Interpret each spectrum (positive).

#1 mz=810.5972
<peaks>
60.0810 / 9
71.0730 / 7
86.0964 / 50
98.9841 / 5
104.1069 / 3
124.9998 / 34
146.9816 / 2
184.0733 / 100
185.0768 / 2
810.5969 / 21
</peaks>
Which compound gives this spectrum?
Ion C46H85NO8P+, likely [M+H]+ of C46H84NO8P; structure open. It comes off at 14.9 min.
Peak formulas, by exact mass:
60.0810 C3H10N+
86.0964 C5H12N+
98.9841 H4O4P+
124.9998 C2H6O4P+
184.0733 C5H15NO4P+
810.5969 C46H85NO8P+ precursor

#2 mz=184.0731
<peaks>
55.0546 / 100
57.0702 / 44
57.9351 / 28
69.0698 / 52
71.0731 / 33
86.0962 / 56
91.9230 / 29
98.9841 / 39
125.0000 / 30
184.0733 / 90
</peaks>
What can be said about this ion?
Ion formula C5H15NO4P+; adduct and structure open. It comes off at 14.9 min.
Structure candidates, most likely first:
Phosphocholine, C[N+](C)(C)CCOP(=O)([O-])O as [M]+ 0.10
trimethyl(1-phosphonooxyethyl)azanium, CC(OP(=O)(O)O)[N+](C)(C)C as [M]+ 0.04
something else 0.86
Peak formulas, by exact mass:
55.0546 C4H7+ (loss of CH8NO4P)
57.0702 C4H9+ (loss of CH6NO4P)
69.0698 C5H9+ (loss of H6NO4P)
86.0962 C5H12N+ (loss of H3PO4)
98.9841 H4O4P+ (loss of C5H11N)
125.0000 C2H6O4P+ (loss of C3H9N)
184.0733 C5H15NO4P+ precursor

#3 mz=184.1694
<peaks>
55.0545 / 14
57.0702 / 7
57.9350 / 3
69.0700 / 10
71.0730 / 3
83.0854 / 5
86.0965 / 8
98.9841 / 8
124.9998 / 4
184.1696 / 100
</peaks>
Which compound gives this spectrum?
Ion formula C11H22NO+; adduct and structure open. It comes off at 14.9 min.
Peak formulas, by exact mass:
55.0545 C4H7+ (loss of C7H15NO)
57.0702 C4H9+ (loss of C7H13NO)
69.0700 C5H9+ (loss of C6H13NO)
83.0854 C6H11+ (loss of C5H11NO)
86.0965 C5H12N+ (loss of C6H10O)
184.1696 C11H22NO+ precursor

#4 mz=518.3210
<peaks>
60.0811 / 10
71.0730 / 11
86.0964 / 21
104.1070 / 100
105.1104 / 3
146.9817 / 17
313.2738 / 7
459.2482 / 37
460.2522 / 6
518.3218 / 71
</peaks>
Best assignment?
C24H50NO7P, seen as [M+Na]+: LPC 16:0. The spectrum gives chain length, not branching or attachment site. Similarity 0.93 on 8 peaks. It comes off at 14.9 min.
Peak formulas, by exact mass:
60.0811 C3H10N+
86.0964 C5H12N+
104.1070 C5H14NO+
146.9817 C2H5NaO4P+
313.2738 C19H37O3+
459.2482 C21H41NaO7P+ (loss of C3H9N)
518.3218 C24H50NNaO7P+ precursor

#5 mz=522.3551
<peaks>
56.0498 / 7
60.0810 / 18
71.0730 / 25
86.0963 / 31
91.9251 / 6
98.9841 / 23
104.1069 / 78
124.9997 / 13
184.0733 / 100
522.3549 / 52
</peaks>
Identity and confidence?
[M+H]+ of LPC 18:1, C26H52NO7P (rule-based lipid annotation). The chain is known only by its carbons and double bonds. It comes off at 14.9 min.
Peak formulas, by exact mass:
56.0498 C3H6N+
60.0810 C3H10N+
86.0963 C5H12N+
98.9841 H4O4P+
104.1069 C5H14NO+
124.9997 C2H6O4P+
184.0733 C5H15NO4P+
522.3549 C26H53NO7P+ precursor

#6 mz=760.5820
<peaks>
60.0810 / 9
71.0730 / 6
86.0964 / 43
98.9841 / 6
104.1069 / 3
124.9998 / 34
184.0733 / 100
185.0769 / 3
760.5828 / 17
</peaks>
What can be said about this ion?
Fragments are those of a phosphatidylcholine. Mass fits PC 34:1, C42H82NO8P, as [M+H]+. It comes off at 15.0 min.
Peak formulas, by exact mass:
60.0810 C3H10N+
86.0964 C5H12N+
98.9841 H4O4P+
124.9998 C2H6O4P+
184.0733 C5H15NO4P+
760.5828 C42H83NO8P+ precursor

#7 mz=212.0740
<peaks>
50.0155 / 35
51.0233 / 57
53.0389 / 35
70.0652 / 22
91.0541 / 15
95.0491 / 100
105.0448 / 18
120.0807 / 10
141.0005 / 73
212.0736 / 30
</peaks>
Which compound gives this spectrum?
Best ion formula, uncertain: C10H14NO2S+. It comes off at 15.0 min.
Structure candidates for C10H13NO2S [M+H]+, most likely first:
1-(benzenesulfonyl)pyrrolidine, O=S(=O)(c1ccccc1)N1CCCC1 0.44
something else 0.56
Peak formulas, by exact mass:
50.0155 C4H2+•
51.0233 C4H3+ (loss of C6H11NO2S)
53.0389 C4H5+ (loss of C6H9NO2S)
70.0652 C4H8N+ (loss of C6H6O2S)
91.0541 C7H7+ (loss of C3H7NO2S)
95.0491 C6H7O+ (loss of C4H7NOS)
120.0807 C8H10N+ (loss of C2H4O2S)
141.0005 C6H5O2S+ (loss of C4H9N)
212.0736 C10H14NO2S+ precursor

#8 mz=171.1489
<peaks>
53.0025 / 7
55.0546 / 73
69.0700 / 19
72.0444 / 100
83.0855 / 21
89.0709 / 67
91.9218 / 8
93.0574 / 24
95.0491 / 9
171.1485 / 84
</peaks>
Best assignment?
Ion C9H19N2O+, likely [M+H]+ of C9H18N2O; structure open. It comes off at 15.0 min.
Structure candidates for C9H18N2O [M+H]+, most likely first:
3-Cyclohexyl-1,1-dimethylurea, CN(C)C(=O)NC1CCCCC1 0.29
N,N,4,4,6-pentamethyl-5,6-dihydro-1,3-oxazin-2-amine, CC1CC(C)(C)N=C(N(C)C)O1 0.03
something else 0.68
Peak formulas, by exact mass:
53.0025 C3HO+ (loss of C6H18N2)
55.0546 C4H7+ (loss of C5H12N2O)
69.0700 C5H9+ (loss of C4H10N2O)
72.0444 C3H6NO+ (loss of C6H13N)
83.0855 C6H11+ (loss of C3H8N2O)
89.0709 C3H9N2O+ (loss of C6H10)
93.0574 C6H7N+•
171.1485 C9H19N2O+ precursor

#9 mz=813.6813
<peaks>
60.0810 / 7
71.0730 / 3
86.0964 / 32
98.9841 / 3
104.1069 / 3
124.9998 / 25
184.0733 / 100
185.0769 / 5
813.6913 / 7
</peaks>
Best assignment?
Fragments are those of a sphingomyelin. Mass fits SM 42:2;O2, C47H93N2O6P, as [M+H]+. Only the total of carbons and double bonds is known. It comes off at 15.0 min.
Peak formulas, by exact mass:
60.0810 C3H10N+
86.0964 C5H12N+
124.9998 C2H6O4P+
184.0733 C5H15NO4P+
813.6913 C47H94N2O6P+ precursor

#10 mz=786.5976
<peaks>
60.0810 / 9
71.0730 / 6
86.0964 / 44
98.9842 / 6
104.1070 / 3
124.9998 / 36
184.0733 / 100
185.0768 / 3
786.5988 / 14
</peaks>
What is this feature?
PC 36:2, C44H84NO8P, [M+H]+; phosphatidylcholine by its class-specific fragments. Sum composition; the individual chains are not resolved. It comes off at 15.0 min.
Peak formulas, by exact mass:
60.0810 C3H10N+
86.0964 C5H12N+
98.9842 H4O4P+
124.9998 C2H6O4P+
184.0733 C5H15NO4P+
786.5988 C44H85NO8P+ precursor

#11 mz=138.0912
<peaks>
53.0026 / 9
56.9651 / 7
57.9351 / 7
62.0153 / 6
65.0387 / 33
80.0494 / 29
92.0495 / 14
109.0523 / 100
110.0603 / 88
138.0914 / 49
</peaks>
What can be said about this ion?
Ion C8H12NO+, likely [M+H]+ of C8H11NO; structure open. Likely class: Phenol ethers. It comes off at 15.1 min.
Structure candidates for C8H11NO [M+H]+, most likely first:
o-phenetidine, CCOc1ccccc1N 0.49
p-phenetidine, CCOc1ccc(N)cc1 0.11
something else 0.40
Peak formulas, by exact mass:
53.0026 C3HO+ (loss of C5H11N)
65.0387 C5H5+ (loss of C3H7NO)
80.0494 C5H6N+ (loss of C3H6O)
92.0495 C6H6N+ (loss of C2H6O)
109.0523 C6H7NO+•
110.0603 C6H8NO+ (loss of C2H4)
138.0914 C8H12NO+ precursor

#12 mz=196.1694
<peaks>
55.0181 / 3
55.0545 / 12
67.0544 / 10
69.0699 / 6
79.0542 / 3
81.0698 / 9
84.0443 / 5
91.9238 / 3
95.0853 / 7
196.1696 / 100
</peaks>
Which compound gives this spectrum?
Ion formula C12H22NO+; adduct and structure open. It comes off at 15.1 min.
Peak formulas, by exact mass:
55.0181 C3H3O+ (loss of C9H19N)
55.0545 C4H7+ (loss of C8H15NO)
67.0544 C5H7+ (loss of C7H15NO)
69.0699 C5H9+ (loss of C7H13NO)
79.0542 C6H7+ (loss of C6H15NO)
81.0698 C6H9+ (loss of C6H13NO)
84.0443 C4H6NO+ (loss of C8H16)
95.0853 C7H11+ (loss of C5H11NO)
196.1696 C12H22NO+ precursor

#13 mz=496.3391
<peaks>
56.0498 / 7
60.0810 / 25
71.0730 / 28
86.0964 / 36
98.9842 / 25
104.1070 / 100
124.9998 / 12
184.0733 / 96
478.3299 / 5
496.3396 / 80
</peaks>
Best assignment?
LPC 16:0, C24H50NO7P, [M+H]+; lysophosphatidylcholine by its class-specific fragments. Branching and the place of the chain on the backbone are not determined. It comes off at 15.1 min.
Peak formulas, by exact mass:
56.0498 C3H6N+
60.0810 C3H10N+
86.0964 C5H12N+
98.9842 H4O4P+
104.1070 C5H14NO+
124.9998 C2H6O4P+
184.0733 C5H15NO4P+
478.3299 C24H49NO6P+ (loss of H2O)
496.3396 C24H51NO7P+ precursor

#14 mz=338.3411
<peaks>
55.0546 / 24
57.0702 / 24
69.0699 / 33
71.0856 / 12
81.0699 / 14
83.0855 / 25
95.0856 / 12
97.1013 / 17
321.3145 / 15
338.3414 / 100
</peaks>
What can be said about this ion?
C22H43NO, seen as [M+H]+: FA 22:1 amide. It comes off at 15.1 min.
Peak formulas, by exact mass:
55.0546 C4H7+
57.0702 C4H9+
69.0699 C5H9+
71.0856 C5H11+
81.0699 C6H9+
83.0855 C6H11+
95.0856 C7H11+
97.1013 C7H13+
321.3145 C22H41O+ (loss of NH3)
338.3414 C22H44NO+ precursor

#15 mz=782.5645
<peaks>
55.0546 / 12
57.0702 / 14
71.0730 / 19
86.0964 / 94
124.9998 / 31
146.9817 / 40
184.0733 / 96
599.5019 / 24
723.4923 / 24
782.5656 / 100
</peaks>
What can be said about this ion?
Ion formula C42H82NNaO8P+; adduct and structure open. It comes off at 15.2 min.
Peak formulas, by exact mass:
55.0546 C4H7+
57.0702 C4H9+
86.0964 C5H12N+
146.9817 C2H5NaO4P+
723.4923 C39H73NaO8P+ (loss of C3H9N)
782.5656 C42H82NNaO8P+ precursor

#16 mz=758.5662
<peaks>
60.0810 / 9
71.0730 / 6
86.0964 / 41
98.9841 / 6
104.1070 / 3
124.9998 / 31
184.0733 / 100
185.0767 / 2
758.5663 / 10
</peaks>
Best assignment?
Lipid: PC 34:2 (C42H80NO8P, [M+H]+). Only the total of carbons and double bonds is known. It comes off at 15.2 min.
Peak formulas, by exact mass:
60.0810 C3H10N+
86.0964 C5H12N+
98.9841 H4O4P+
124.9998 C2H6O4P+
184.0733 C5H15NO4P+
758.5663 C42H81NO8P+ precursor

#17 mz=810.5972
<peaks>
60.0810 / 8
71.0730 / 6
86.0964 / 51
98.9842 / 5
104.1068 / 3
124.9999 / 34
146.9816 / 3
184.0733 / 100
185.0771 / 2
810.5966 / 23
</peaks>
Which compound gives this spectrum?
Ion C46H85NO8P+, likely [M+H]+ of C46H84NO8P; structure open. It comes off at 15.2 min.
Peak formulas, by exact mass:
60.0810 C3H10N+
86.0964 C5H12N+
98.9842 H4O4P+
124.9999 C2H6O4P+
184.0733 C5H15NO4P+
810.5966 C46H85NO8P+ precursor

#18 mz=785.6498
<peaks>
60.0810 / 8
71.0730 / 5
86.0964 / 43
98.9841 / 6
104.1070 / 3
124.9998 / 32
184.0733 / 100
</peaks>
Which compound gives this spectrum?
Fragments are those of a sphingomyelin. Mass fits SM 40:2;O2, C45H89N2O6P, as [M+H]+. It comes off at 15.2 min.
Peak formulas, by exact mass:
60.0810 C3H10N+
86.0964 C5H12N+
98.9841 H4O4P+
124.9998 C2H6O4P+
184.0733 C5H15NO4P+

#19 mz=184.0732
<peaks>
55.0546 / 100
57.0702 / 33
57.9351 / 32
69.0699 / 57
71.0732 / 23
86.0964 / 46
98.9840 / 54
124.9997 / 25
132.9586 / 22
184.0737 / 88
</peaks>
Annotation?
Ion formula C5H15NO4P+; adduct and structure open. It comes off at 15.3 min.
Structure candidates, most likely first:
Phosphocholine, C[N+](C)(C)CCOP(=O)([O-])O as [M]+ 0.10
trimethyl(1-phosphonooxyethyl)azanium, CC(OP(=O)(O)O)[N+](C)(C)C as [M]+ 0.04
something else 0.86
Peak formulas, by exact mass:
55.0546 C4H7+ (loss of CH8NO4P)
57.0702 C4H9+ (loss of CH6NO4P)
69.0699 C5H9+ (loss of H6NO4P)
86.0964 C5H12N+ (loss of H3PO4)
98.9840 H4O4P+ (loss of C5H11N)
124.9997 C2H6O4P+ (loss of C3H9N)
184.0737 C5H15NO4P+ precursor

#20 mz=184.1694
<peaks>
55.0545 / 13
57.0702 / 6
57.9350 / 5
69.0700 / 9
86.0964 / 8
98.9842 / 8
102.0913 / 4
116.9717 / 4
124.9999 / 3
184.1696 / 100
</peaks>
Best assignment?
Ion formula C11H22NO+; adduct and structure open. It comes off at 15.3 min.
Peak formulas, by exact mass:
55.0545 C4H7+ (loss of C7H15NO)
57.0702 C4H9+ (loss of C7H13NO)
69.0700 C5H9+ (loss of C6H13NO)
86.0964 C5H12N+ (loss of C6H10O)
102.0913 C5H12NO+ (loss of C6H10)
184.1696 C11H22NO+ precursor

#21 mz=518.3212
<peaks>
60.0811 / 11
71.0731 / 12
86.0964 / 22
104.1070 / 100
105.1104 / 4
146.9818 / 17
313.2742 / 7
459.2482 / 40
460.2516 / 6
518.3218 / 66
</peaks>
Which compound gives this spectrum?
[M+Na]+ of LPC 16:0, C24H50NO7P; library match, given at the level the spectrum supports. The spectrum gives chain length, not branching or attachment site. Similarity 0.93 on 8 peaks. It comes off at 15.3 min.
Peak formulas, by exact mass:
60.0811 C3H10N+
86.0964 C5H12N+
104.1070 C5H14NO+
146.9818 C2H5NaO4P+
313.2742 C19H37O3+
459.2482 C21H41NaO7P+ (loss of C3H9N)
518.3218 C24H50NNaO7P+ precursor

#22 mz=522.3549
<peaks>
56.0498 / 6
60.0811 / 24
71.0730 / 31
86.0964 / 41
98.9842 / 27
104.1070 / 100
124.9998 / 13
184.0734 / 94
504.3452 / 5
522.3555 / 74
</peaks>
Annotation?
Fragments are those of a lysophosphatidylcholine. Mass fits LPC 18:1, C26H52NO7P, as [M+H]+. It comes off at 15.3 min.
Peak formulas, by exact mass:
56.0498 C3H6N+
60.0811 C3H10N+
86.0964 C5H12N+
98.9842 H4O4P+
104.1070 C5H14NO+
124.9998 C2H6O4P+
184.0734 C5H15NO4P+
504.3452 C26H51NO6P+ (loss of H2O)
522.3555 C26H53NO7P+ precursor

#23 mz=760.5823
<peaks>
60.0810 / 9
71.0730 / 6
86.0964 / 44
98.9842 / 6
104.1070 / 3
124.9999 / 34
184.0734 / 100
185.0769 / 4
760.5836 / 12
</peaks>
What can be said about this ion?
[M+H]+ of PC 34:1, C42H82NO8P (rule-based lipid annotation). Only the total of carbons and double bonds is known. It comes off at 15.3 min.
Peak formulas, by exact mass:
60.0810 C3H10N+
86.0964 C5H12N+
98.9842 H4O4P+
124.9999 C2H6O4P+
184.0734 C5H15NO4P+
760.5836 C42H83NO8P+ precursor

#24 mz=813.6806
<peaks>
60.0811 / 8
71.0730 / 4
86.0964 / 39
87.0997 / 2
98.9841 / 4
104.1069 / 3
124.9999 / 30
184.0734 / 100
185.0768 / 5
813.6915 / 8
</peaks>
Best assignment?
Level 3: SM 42:2;O2 | C47H93N2O6P | [M+H]+. It comes off at 15.4 min.
Peak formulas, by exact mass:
60.0811 C3H10N+
86.0964 C5H12N+
124.9999 C2H6O4P+
184.0734 C5H15NO4P+
813.6915 C47H94N2O6P+ precursor

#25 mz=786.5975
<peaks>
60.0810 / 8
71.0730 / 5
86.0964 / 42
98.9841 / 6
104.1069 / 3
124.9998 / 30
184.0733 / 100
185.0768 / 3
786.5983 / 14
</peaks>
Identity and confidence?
Lipid: PC 36:2 (C44H84NO8P, [M+H]+). It comes off at 15.4 min.
Peak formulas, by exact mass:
60.0810 C3H10N+
86.0964 C5H12N+
98.9841 H4O4P+
124.9998 C2H6O4P+
184.0733 C5H15NO4P+
786.5983 C44H85NO8P+ precursor

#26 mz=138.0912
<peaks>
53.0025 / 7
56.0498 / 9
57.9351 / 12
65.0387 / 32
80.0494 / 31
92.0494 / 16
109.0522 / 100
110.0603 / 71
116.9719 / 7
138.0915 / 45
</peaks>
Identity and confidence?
Ion C8H12NO+, likely [M+H]+ of C8H11NO; structure open. Likely class: Phenol ethers. It comes off at 15.5 min.
Structure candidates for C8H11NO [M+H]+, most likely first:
o-phenetidine, CCOc1ccccc1N 0.49
p-phenetidine, CCOc1ccc(N)cc1 0.11
something else 0.40
Peak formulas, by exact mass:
53.0025 C3HO+ (loss of C5H11N)
56.0498 C3H6N+ (loss of C5H6O)
65.0387 C5H5+ (loss of C3H7NO)
80.0494 C5H6N+ (loss of C3H6O)
92.0494 C6H6N+ (loss of C2H6O)
109.0522 C6H7NO+•
110.0603 C6H8NO+ (loss of C2H4)
138.0915 C8H12NO+ precursor

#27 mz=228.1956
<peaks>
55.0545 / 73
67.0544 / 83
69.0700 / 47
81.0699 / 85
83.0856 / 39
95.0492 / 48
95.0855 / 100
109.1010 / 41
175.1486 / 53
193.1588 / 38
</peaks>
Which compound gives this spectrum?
Ion formula C13H26NO2+; adduct and structure open. It comes off at 15.5 min.
Peak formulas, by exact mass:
55.0545 C4H7+ (loss of C9H19NO2)
67.0544 C5H7+ (loss of C8H19NO2)
69.0700 C5H9+ (loss of C8H17NO2)
81.0699 C6H9+ (loss of C7H17NO2)
83.0856 C6H11+ (loss of C7H15NO2)
95.0492 C6H7O+ (loss of C7H19NO)
95.0855 C7H11+ (loss of C6H15NO2)
109.1010 C8H13+ (loss of C5H13NO2)
175.1486 C13H19+ (loss of 2 H2O + NH3)
193.1588 C13H21O+ (loss of H2O + NH3)

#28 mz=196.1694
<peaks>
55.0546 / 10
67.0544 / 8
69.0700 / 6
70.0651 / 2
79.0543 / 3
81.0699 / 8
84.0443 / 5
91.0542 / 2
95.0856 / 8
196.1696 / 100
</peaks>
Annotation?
Ion C12H22NO+, likely [M+H]+ of C12H21NO; structure open. It comes off at 15.5 min.
Structure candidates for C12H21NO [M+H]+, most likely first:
5-[(E)-oct-1-enyl]pyrrolidin-2-one, CCCCCCC=CC1CCC(=O)N1 0.16
something else 0.84
Peak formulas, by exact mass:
55.0546 C4H7+ (loss of C8H15NO)
67.0544 C5H7+ (loss of C7H15NO)
69.0700 C5H9+ (loss of C7H13NO)
70.0651 C4H8N+ (loss of C8H14O)
79.0543 C6H7+ (loss of C6H15NO)
81.0699 C6H9+ (loss of C6H13NO)
84.0443 C4H6NO+ (loss of C8H16)
91.0542 C7H7+ (loss of C5H15NO)
95.0856 C7H11+ (loss of C5H11NO)
196.1696 C12H22NO+ precursor

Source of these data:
Organism or sample type: Homo sapiens
Acquired on: Q Exactive
Sample: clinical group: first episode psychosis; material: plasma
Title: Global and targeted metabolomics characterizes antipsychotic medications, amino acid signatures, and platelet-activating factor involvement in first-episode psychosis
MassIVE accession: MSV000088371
